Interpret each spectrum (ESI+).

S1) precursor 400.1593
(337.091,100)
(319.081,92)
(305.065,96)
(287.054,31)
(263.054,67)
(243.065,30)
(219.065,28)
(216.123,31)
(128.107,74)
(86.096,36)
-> The ion is C18H26NO9+. Estimated probability 0.98. Retention time: 2.9 min.
Peaks:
337.091 = C16H17O8+ loss of C2H9NO
319.081 = C16H15O7+ loss of C2H11NO2
305.065 = C15H13O7+ loss of C3H13NO2
287.054 = C15H11O6+
219.065 = C12H11O4+
216.123 = C10H18NO4+

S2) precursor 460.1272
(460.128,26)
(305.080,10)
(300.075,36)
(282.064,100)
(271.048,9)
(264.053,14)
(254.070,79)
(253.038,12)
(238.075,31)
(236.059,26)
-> Formula only (level 4): ion C18H16F2N9O4+; adduct uncertain. Retention time: 2.7 min.
Peaks:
460.128 = C18H16F2N9O4+ (precursor)
305.080 = C9H11F2N6O4+
300.075 = C11H7FN9O+
282.064 = C11H5FN9+
264.053 = C7H8F2N5O4+
254.070 = C6H10F2N5O4+
238.075 = C6H10F2N5O3+
236.059 = C6H8F2N5O3+

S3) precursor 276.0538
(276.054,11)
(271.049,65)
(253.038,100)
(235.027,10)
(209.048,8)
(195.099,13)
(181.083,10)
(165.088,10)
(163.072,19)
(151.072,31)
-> Not annotated. Retention time: 2.6 min.

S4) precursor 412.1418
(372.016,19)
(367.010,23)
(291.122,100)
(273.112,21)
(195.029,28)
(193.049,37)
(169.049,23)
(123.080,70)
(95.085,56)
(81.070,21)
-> Ion C19H26NO7S+, likely [M+H]+ of C19H25NO7S; structure open. Likely class: Macrolides and analogues. Estimated probability 0.97. Retention time: 3.2 min.
Chance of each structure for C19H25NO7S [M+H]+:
CC1CCCC(SCC(N)C(=O)O)CC(=O)c2c(O)cc(O)cc2CC(=O)O1 (in silico): 0.22
not listed: 0.78
Peaks:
291.122 = C16H19O5+
273.112 = C16H17O4+
195.029 = C9H7O5+
193.049 = C10H9O4+
169.049 = C8H9O4+
123.080 = C8H11O+
95.085 = C7H11+
81.070 = C6H9+

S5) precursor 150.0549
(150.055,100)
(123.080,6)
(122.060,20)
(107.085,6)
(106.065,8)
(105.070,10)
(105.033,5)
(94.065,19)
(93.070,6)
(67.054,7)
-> The ion is C8H8NO2+. Estimated probability 1.00. Retention time: 0.4 min.
Chance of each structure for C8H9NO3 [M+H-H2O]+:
Pyridoxal, Cc1ncc(CO)c(C=O)c1O: 0.13
not listed: 0.87
Peaks:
150.055 = C8H8NO2+ (precursor)
122.060 = C7H8NO+ loss of CO
106.065 = C7H8N+ loss of CO2
105.033 = C7H5O+ loss of CH3NO
94.065 = C6H8N+ loss of C2O2
67.054 = C5H7+ loss of C3HNO2

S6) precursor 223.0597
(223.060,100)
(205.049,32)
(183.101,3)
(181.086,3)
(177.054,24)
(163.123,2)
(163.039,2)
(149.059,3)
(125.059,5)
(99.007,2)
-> Ion C11H11O5+, likely [M+H]+ of C11H10O5; structure open. Estimated probability 0.77. Retention time: 2.8 min.
Peaks:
223.060 = C11H11O5+ (precursor)
205.049 = C11H9O4+ loss of H2O
177.054 = C10H9O3+ loss of CH2O2
163.039 = C9H7O3+ loss of C2H4O2
149.059 = C9H9O2+ loss of C2H2O3
125.059 = C7H9O2+ loss of C4H2O3
99.007 = C4H3O3+

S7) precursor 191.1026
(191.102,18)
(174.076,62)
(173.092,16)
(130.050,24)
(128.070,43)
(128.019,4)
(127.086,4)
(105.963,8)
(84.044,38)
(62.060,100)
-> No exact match. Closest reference: Glutamylglycine, NC(CCC(=O)NCC(=O)O)C(=O)O ([M+H]+ 205.0819), shifted by -13.9793 (+H2 -O). Ion C7H15N2O4+, neutral C7H14N2O4. The formula is firmer than the structure. Retention time: 0.3 min.
Peaks:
191.102 = C7H15N2O4+ (precursor)
174.076 = C7H12NO4+ loss of NH3
130.050 = C5H8NO3+ loss of C2H7NO
128.070 = C6H10NO2+ loss of CH5NO2
84.044 = C4H6NO+
62.060 = C2H8NO+

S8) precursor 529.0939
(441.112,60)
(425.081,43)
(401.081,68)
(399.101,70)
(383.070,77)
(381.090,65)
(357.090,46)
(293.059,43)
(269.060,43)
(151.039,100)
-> Not annotated. Retention time: 2.8 min.

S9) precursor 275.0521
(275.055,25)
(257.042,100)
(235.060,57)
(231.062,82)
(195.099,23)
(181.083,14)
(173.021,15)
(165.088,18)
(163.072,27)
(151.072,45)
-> Ion C12H12NaO6+, likely [M+Na]+ of C12H12O6; structure open. Estimated probability 0.97. Retention time: 2.8 min.
Peaks:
275.055 = C12H12NaO6+ (precursor)
257.042 = C12H10NaO5+ loss of H2O
235.060 = C12H11O5+ loss of HNaO
231.062 = C11H12NaO4+ loss of CO2
173.021 = C8H6NaO3+

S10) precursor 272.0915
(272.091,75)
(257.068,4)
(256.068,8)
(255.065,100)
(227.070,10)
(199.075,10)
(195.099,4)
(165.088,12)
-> The ion is C15H14NO4+. Estimated probability 1.00. Retention time: 3.2 min.
Peaks:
272.091 = C15H14NO4+ (precursor)
255.065 = C15H11O4+ loss of NH3
227.070 = C14H11O3+ loss of CH3NO
199.075 = C13H11O2+ loss of C2H3NO2

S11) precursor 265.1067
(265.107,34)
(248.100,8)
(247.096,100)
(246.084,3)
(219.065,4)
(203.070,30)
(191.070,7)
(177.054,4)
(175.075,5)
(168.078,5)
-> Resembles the [M+H]+ spectrum of Dihydrocitrinone (Cc1c(O)c(C(=O)O)c(O)c2c1C(C)C(C)OC2=O, m/z 267.0863); the precursor differs by +CH2 -O. Formula C14H16O5, [M+H]+. The formula is firmer than the structure. Retention time: 3.0 min.
Peaks:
265.107 = C14H17O5+ (precursor)
247.096 = C14H15O4+ loss of H2O
203.070 = C12H11O3+ loss of C2H6O2
175.075 = C11H11O2+ loss of C3H6O3

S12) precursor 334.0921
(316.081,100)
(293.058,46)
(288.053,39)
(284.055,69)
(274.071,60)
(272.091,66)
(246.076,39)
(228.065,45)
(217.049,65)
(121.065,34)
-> Ion C16H16NO7+, likely [M+H]+ of C16H15NO7; structure open. Estimated probability 0.82. Retention time: 3.2 min.
Peaks:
316.081 = C16H14NO6+ loss of H2O
284.055 = C15H10NO5+ loss of CH6O2
274.071 = C14H12NO5+ loss of C2H4O2
272.091 = C15H14NO4+ loss of CH2O3
246.076 = C13H12NO4+ loss of C3H4O3
228.065 = C13H10NO3+
217.049 = C12H9O4+
121.065 = C8H9O+

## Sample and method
Organism or sample type: Alternaria
Mass spectrometer: Q Exactive
Sample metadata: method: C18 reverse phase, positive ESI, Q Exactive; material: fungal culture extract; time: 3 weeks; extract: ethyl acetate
Dataset: Chemical and Genetic Fungal Diversity
Tags: LCMS, ALTERNARIA
